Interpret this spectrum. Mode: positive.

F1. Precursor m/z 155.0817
[153.0425,13]
[137.0178,8]
[136.0142,69]
[135.0303,6]
[126.0564,13] "C6H8NO2+ (loss of CH3N)"
[111.0383,9]
[110.0607,10] "C6H8NO+ (loss of CH3NO)"
[110.0353,100] "C6H6O2+•"
[109.0769,11] "C6H9N2+ (loss of CH2O2)"
[96.0657,9]
[95.0611,37] "C5H7N2+ (loss of C2H4O2)"
[93.0102,5]
[82.0401,16]
[81.0091,15] "C3HN2O+ (loss of C4H10O)"
-> Ion C7H11N2O2+, likely [M+H]+ of C7H10N2O2; structure open. Estimated probability 0.97. Retention time: 20 s.

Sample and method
Species: Ceratotherium simum simum
Acquired on: maXis
Preparation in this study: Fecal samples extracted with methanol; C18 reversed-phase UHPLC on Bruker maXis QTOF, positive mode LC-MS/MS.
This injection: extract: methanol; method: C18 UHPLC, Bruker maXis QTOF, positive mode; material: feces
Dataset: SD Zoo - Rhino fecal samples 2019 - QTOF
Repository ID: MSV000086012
